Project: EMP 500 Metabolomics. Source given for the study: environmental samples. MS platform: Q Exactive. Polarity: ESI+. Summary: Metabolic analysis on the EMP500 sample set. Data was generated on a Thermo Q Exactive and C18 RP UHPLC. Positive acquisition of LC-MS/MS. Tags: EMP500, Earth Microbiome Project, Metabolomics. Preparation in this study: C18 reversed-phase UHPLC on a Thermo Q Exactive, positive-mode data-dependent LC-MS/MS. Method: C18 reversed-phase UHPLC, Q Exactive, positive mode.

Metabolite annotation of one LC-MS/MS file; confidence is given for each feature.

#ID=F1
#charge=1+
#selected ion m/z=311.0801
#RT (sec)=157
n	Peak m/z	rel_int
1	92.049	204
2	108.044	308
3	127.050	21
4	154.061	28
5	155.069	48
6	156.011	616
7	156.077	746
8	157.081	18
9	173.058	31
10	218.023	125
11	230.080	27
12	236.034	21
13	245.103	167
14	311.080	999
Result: Putatively Sulfadimethoxine (C12H14N4O4S, [M+H]+): COc1cc(NS(=O)(=O)c2ccc(N)cc2)nc(OC)n1 Ambiguous: Sulfadoxine (COc1ncnc(NS(=O)(=O)c2ccc(N)cc2)c1OC) fits too. Class: Benzene and substituted derivatives.
Fragment ions: 311.080: C12H15N4O4S+ (precursor); 245.103: C12H13N4O2+ (loss of H2O2S); 218.023: C6H8N3O4S+ (loss of C6H7N); 156.077: C6H10N3O2+; 156.011: C6H6NO2S+; 154.061: C6H8N3O2+; 127.050: C5H7N2O2+; 108.044: C6H6NO+; 92.049: C6H6N+

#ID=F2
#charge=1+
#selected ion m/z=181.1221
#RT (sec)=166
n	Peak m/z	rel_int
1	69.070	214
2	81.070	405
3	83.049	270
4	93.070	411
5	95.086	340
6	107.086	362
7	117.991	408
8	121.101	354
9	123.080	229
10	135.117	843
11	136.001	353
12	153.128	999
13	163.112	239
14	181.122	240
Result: C11H17O2+; most likely C11H16O2 as [M+H]+. No structure assigned. (p = 0.84).
Possible structures for C11H16O2 [M+H]+ (probability): 0.06 2-(2,2,6-trimethyl-4-oxocyclohexylidene)acetaldehyde, CC1CC(=O)CC(C)(C)C1=CC=O; 0.04 undeca-2,9-dienedial, O=CC=CCCCCCC=CC=O; 0.90 not listed
Fragment ions: 181.122: C11H17O2+ (precursor); 163.112: C11H15O+ (loss of H2O); 153.128: C10H17O+ (loss of CO); 135.117: C10H15+ (loss of CH2O2); 123.080: C8H11O+ (loss of C3H6O); 121.101: C9H13+ (loss of C2H4O2); 107.086: C8H11+ (loss of C3H6O2); 95.086: C7H11+ (loss of C4H6O2); 93.070: C7H9+ (loss of C4H8O2); 83.049: C5H7O+ (loss of C6H10O); 81.070: C6H9+; 69.070: C5H9+

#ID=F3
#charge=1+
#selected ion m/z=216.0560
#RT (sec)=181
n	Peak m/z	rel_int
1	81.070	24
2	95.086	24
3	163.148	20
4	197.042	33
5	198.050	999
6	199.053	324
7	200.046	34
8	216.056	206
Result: Unassigned.

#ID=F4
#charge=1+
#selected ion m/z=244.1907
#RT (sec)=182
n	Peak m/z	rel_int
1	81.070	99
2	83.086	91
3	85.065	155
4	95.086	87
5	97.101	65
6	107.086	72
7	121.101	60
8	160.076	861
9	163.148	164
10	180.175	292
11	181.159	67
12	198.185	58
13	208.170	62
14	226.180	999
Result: C13H26NO3+; most likely C13H25NO3 as [M+H]+. No structure assigned. Class: Fatty Acyls. (p = 0.95).
Possible structures for C13H25NO3 [M+H]+ (probability): 0.21 13-amino-13-oxotridecanoic acid, NC(=O)CCCCCCCCCCCC(=O)O (in silico); 0.79 not listed
Fragment ions: 226.180: C13H24NO2+ (loss of H2O); 208.170: C13H22NO+ (loss of 2 H2O); 198.185: C12H24NO+ (loss of CH2O2); 181.159: C12H21O+ (loss of CH5NO2); 180.175: C12H22N+ (loss of CH2O2 + H2O); 163.148: C12H19+ (loss of CH7NO3); 121.101: C9H13+; 107.086: C8H11+; 97.101: C7H13+; 95.086: C7H11+; 85.065: C5H9O+; 83.086: C6H11+; 81.070: C6H9+

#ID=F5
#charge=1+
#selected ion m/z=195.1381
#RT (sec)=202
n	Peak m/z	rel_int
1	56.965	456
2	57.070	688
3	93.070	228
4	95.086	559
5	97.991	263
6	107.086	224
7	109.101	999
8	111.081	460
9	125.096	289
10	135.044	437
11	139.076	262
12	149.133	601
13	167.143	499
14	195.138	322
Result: Composition C12H19O2+; not identified further. (p = 1.00).
Fragment ions: 195.138: C12H19O2+ (precursor); 167.143: C11H19O+ (loss of CO); 149.133: C11H17+ (loss of CH2O2); 139.076: C8H11O2+ (loss of C4H8); 125.096: C8H13O+ (loss of C4H6O); 111.081: C7H11O+ (loss of C5H8O); 109.101: C8H13+ (loss of C4H6O2); 107.086: C8H11+ (loss of C4H8O2); 95.086: C7H11+; 93.070: C7H9+; 57.070: C4H9+

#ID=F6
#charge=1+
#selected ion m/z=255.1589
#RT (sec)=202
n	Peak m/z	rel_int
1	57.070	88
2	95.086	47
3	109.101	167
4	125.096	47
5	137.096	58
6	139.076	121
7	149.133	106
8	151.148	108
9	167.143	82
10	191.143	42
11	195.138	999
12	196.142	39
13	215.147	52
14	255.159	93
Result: Composition C14H23O4+; not identified further. (p = 0.99).
Fragment ions: 255.159: C14H23O4+ (precursor); 195.138: C12H19O2+ (loss of C2H4O2); 191.143: C13H19O+ (loss of CH2O2 + H2O); 167.143: C11H19O+ (loss of C3H4O3); 151.148: C11H19+; 149.133: C11H17+; 139.076: C8H11O2+; 137.096: C9H13O+; 125.096: C8H13O+; 109.101: C8H13+; 95.086: C7H11+; 57.070: C4H9+

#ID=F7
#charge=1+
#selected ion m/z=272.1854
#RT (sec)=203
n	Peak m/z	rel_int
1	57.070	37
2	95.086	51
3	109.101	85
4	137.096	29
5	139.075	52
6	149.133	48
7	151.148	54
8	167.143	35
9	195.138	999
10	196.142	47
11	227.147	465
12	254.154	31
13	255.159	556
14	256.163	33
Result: C14H26NO4+; most likely C14H22O4 as [M+NH4]+. No structure assigned. (p = 0.96).
Possible structures for C14H22O4 [M+NH4]+ (probability): 0.16 CCC1(C(C)C)OC(=O)C(=C(C)OC(C)=O)C1C; 0.06 CC(C)(C)CC(C)(C)C1=CC(=O)OC1CC(=O)O; 0.05 CCC1(CC)OC(=O)C(=C(C)OC(C)=O)C1(C)C; 0.73 not listed
Fragment ions: 255.159: C14H23O4+ (loss of NH3); 195.138: C12H19O2+ (loss of C2H7NO2); 151.148: C11H19+; 149.133: C11H17+; 139.075: C8H11O2+; 109.101: C8H13+; 95.086: C7H11+

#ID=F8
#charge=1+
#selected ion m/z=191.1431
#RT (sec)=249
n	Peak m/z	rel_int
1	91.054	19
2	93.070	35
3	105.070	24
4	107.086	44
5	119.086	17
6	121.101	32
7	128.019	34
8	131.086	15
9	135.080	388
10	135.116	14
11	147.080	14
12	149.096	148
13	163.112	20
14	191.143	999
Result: Composition C13H19O+; not identified further. (p = 1.00).
Fragment ions: 191.143: C13H19O+ (precursor); 163.112: C11H15O+ (loss of C2H4); 149.096: C10H13O+ (loss of C3H6); 135.080: C9H11O+ (loss of C4H8); 121.101: C9H13+ (loss of C4H6O); 119.086: C9H11+ (loss of C4H8O); 107.086: C8H11+ (loss of C5H8O); 105.070: C8H9+ (loss of C5H10O); 93.070: C7H9+ (loss of C6H10O); 91.054: C7H7+

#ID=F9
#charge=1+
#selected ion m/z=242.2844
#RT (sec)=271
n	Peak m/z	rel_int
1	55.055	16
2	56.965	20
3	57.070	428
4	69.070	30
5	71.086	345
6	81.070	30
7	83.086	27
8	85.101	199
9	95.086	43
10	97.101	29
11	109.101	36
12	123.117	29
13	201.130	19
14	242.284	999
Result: Composition C16H36N+; not identified further. Class: Organonitrogen compounds. (p = 1.00).
Fragment ions: 242.284: C16H36N+ (precursor); 97.101: C7H13+; 85.101: C6H13+; 83.086: C6H11+; 71.086: C5H11+; 69.070: C5H9+; 57.070: C4H9+

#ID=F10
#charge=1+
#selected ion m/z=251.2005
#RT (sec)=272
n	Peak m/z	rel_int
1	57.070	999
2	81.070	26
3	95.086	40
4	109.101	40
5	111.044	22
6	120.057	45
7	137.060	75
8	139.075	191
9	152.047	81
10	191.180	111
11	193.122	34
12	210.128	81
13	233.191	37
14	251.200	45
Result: C16H27O2+; most likely C16H26O2 as [M+H]+. No structure assigned. (p = 0.94).
Possible structures for C16H26O2 [M+H]+ (probability): 0.31 1,4-ditert-butyl-2,5-dimethoxybenzene, COc1cc(C(C)(C)C)c(OC)cc1C(C)(C)C; 0.69 not listed
Fragment ions: 251.200: C16H27O2+ (precursor); 191.180: C14H23+ (loss of C2H4O2); 139.075: C8H11O2+; 137.060: C8H9O2+; 57.070: C4H9+

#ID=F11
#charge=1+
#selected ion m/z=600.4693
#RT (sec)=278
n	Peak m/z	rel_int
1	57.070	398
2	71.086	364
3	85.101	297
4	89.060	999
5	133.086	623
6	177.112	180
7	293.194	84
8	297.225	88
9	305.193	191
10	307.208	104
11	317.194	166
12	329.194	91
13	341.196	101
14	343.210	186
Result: Level 3: C30H62O10 | [M+NH4]+ | Polidocanol or isomer | CCCCCCCCCCCCOCCOCCOCCOCCOCCOCCOCCOCCOCCO The spectrum does not place double bonds or branches. (Organic oxygen compounds > Organooxygen compounds).
Fragment ions: 177.112: C8H17O4+; 133.086: C6H13O3+; 89.060: C4H9O2+; 85.101: C6H13+; 71.086: C5H11+; 57.070: C4H9+

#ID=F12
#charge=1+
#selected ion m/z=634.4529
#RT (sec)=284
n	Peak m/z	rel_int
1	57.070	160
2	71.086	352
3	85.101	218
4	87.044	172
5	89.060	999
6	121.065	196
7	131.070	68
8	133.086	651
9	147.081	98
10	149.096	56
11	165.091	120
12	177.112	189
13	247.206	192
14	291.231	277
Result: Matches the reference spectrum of Nonoxynol-9. Formula C33H60O10, ion [M+NH4]+, structure C(CCCCCC)CCc1ccc(OCCOCCOCCOCCOCCOCCOCCOCCOCCO)cc1. Belongs to Benzenoids > Phenol ethers.
Fragment ions: 291.231: C19H31O2+; 247.206: C17H27O+; 177.112: C8H17O4+; 165.091: C10H13O2+; 149.096: C10H13O+; 147.081: C10H11O+; 133.086: C6H13O3+; 131.070: C6H11O3+; 121.065: C8H9O+; 89.060: C4H9O2+; 87.044: C4H7O2+; 85.101: C6H13+; 71.086: C5H11+; 57.070: C4H9+

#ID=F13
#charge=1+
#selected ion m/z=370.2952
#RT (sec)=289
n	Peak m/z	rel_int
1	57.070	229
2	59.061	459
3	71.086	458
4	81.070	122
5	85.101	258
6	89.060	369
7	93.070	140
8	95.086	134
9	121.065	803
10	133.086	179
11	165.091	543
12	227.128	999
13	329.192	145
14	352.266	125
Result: Composition C21H40NO4+; not identified further. (p = 1.00).
Fragment ions: 227.128: C12H19O4+; 165.091: C10H13O2+; 121.065: C8H9O+; 95.086: C7H11+; 93.070: C7H9+; 85.101: C6H13+; 81.070: C6H9+; 71.086: C5H11+; 57.070: C4H9+

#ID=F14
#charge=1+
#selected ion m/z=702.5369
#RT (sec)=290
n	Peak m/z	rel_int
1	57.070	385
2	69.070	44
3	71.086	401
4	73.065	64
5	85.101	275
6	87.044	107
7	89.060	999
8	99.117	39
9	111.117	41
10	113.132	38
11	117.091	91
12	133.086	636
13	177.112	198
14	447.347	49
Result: C35H76NO12+; most likely C35H72O12 as [M+NH4]+. No structure assigned. Class: Organooxygen compounds. (p = 0.96).
Possible structures for C35H72O12 [M+NH4]+ (probability): 0.30 CCCCCCCCCCCCCOCCOCCOCCOCCOCCOCCOCCOCCOCCOCCOCCO; 0.08 CC(C)CCCCCCCCCCOCCOCCOCCOCCOCCOCCOCCOCCOCCOCCOCCO; 0.62 not listed
Fragment ions: 177.112: C8H17O4+; 133.086: C6H13O3+; 117.091: C6H13O2+; 111.117: C8H15+; 89.060: C4H9O2+; 87.044: C4H7O2+; 85.101: C6H13+; 73.065: C4H9O+; 71.086: C5H11+; 69.070: C5H9+; 57.070: C4H9+

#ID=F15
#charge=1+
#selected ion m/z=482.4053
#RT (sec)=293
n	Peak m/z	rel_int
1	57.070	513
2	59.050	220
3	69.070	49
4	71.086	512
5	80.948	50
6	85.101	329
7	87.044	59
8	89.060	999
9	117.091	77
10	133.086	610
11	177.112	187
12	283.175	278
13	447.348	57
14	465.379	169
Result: C25H56NO7+; most likely C25H52O7 as [M+NH4]+. No structure assigned. Class: Organooxygen compounds. (p = 0.99).
Possible structures for C25H52O7 [M+NH4]+ (probability): 0.30 CCCCCCCCCCCCCOCCOCCOCCOCCOCCOCCO; 0.11 CC(C)CCCCCCCCCCOCCOCCOCCOCCOCCOCCO; 0.59 not listed
Fragment ions: 465.379: C25H53O7+ (loss of NH3); 283.175: C12H27O7+; 117.091: C6H13O2+; 87.044: C4H7O2+; 85.101: C6H13+; 71.086: C5H11+; 69.070: C5H9+; 59.050: C3H7O+; 57.070: C4H9+

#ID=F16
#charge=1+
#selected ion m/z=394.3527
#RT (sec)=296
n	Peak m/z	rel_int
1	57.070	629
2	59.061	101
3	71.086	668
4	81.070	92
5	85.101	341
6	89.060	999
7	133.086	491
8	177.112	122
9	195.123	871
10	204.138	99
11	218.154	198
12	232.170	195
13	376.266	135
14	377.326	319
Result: C21H48NO5+; most likely C21H44O5 as [M+NH4]+. No structure assigned. Class: Organooxygen compounds. (p = 0.95).
Possible structures for C21H44O5 [M+NH4]+ (probability): 0.30 2-[2-[2-(2-tridecoxyethoxy)ethoxy]ethoxy]ethanol, CCCCCCCCCCCCCOCCOCCOCCOCCO; 0.05 2-[2-[2-[2-(11-methyldodecoxy)ethoxy]ethoxy]ethoxy]ethanol, CC(C)CCCCCCCCCCOCCOCCOCCOCCO; 0.65 not listed
Fragment ions: 377.326: C21H45O5+ (loss of NH3); 195.123: C8H19O5+; 85.101: C6H13+; 81.070: C6H9+; 71.086: C5H11+; 57.070: C4H9+

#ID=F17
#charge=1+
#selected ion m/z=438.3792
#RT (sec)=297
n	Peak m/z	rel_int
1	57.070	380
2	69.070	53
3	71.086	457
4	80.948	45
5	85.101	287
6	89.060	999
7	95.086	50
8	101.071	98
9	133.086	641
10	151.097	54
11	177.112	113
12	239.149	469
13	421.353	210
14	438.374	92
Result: C23H52NO6+; most likely C23H48O6 as [M+NH4]+. No structure assigned. Class: Organooxygen compounds. (p = 0.98).
Possible structures for C23H48O6 [M+NH4]+ (probability): 0.30 2-[2-[2-[2-(2-tridecoxyethoxy)ethoxy]ethoxy]ethoxy]ethanol, CCCCCCCCCCCCCOCCOCCOCCOCCOCCO; 0.70 not listed
Fragment ions: 438.374: C23H52NO6+ (precursor); 421.353: C23H49O6+ (loss of NH3); 239.149: C10H23O6+; 151.097: C6H15O4+; 95.086: C7H11+; 85.101: C6H13+; 71.086: C5H11+; 69.070: C5H9+; 57.070: C4H9+

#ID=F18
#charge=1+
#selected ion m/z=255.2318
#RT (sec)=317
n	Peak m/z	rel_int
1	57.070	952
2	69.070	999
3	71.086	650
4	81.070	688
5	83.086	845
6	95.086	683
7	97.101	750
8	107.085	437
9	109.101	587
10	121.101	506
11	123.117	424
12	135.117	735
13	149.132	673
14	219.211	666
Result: Composition C16H31O2+; not identified further. Class: Fatty Acyls. (p = 1.00).
Fragment ions: 219.211: C16H27+ (loss of 2 H2O); 135.117: C10H15+; 123.117: C9H15+; 121.101: C9H13+; 109.101: C8H13+; 107.085: C8H11+; 97.101: C7H13+; 95.086: C7H11+; 83.086: C6H11+; 81.070: C6H9+; 71.086: C5H11+; 69.070: C5H9+; 57.070: C4H9+

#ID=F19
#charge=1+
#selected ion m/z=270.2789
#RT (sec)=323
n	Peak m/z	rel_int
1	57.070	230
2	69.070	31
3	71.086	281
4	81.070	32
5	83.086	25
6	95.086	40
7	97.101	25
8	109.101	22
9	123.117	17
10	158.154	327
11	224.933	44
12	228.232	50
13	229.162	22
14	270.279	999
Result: C17H36NO+; most likely C17H35NO as [M+H]+. No structure assigned. (p = 0.93).
Possible structures for C17H35NO [M+H]+ (probability): 0.28 N,N-bis(2-ethylhexyl)formamide, CCCCC(CC)CN(C=O)CC(CC)CCCC; 0.06 N,N-dioctylformamide, CCCCCCCCN(C=O)CCCCCCCC; 0.04 N-octylnonanamide, CCCCCCCCNC(=O)CCCCCCCC; 0.62 not listed
Fragment ions: 270.279: C17H36NO+ (precursor); 228.232: C14H30NO+ (loss of C3H6); 158.154: C9H20NO+; 123.117: C9H15+; 109.101: C8H13+; 97.101: C7H13+; 95.086: C7H11+; 83.086: C6H11+; 81.070: C6H9+; 71.086: C5H11+; 69.070: C5H9+; 57.070: C4H9+

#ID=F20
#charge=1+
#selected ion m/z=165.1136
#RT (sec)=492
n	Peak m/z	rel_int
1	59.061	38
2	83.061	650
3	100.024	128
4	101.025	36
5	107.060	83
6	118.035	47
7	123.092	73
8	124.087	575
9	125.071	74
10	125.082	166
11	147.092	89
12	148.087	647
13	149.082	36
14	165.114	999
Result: Composition C8H13N4+; not identified further. (p = 1.00).
Fragment ions: 165.114: C8H13N4+ (precursor); 149.082: C7H9N4+ (loss of CH4); 148.087: C8H10N3+ (loss of NH3); 125.082: C5H9N4+ (loss of C3H4); 124.087: C6H10N3+ (loss of C2H3N); 123.092: C7H11N2+ (loss of CH2N2); 107.060: C6H7N2+ (loss of C2H6N2); 83.061: C4H7N2+ (loss of C4H6N2); 59.061: C2H7N2+

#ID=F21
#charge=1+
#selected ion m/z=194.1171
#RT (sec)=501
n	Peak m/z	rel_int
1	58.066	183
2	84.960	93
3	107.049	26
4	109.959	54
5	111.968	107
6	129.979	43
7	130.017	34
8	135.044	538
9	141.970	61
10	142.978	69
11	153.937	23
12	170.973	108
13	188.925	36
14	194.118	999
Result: Composition C11H16NO2+; not identified further. (p = 0.99).
Possible structures (probability): 0.06 4-[2-(methylamino)propyl]benzoic acid, CNC(C)Cc1ccc(C(=O)O)cc1 as [M+H]+; 0.06 3,4-Methylenedioxy-N-methylamphetamine (MDMA), CNC(C)Cc1ccc2c(c1)OCO2 as [M+H]+; 0.05 (4-carboxyphenyl)methyl-trimethylazanium, C[N+](C)(C)Cc1ccc(C(=O)O)cc1 as [M]+; 0.83 not listed
Fragment ions: 194.118: C11H16NO2+ (precursor); 135.044: C8H7O2+ (loss of C3H9N); 107.049: C7H7O+ (loss of C4H9NO); 58.066: C3H8N+
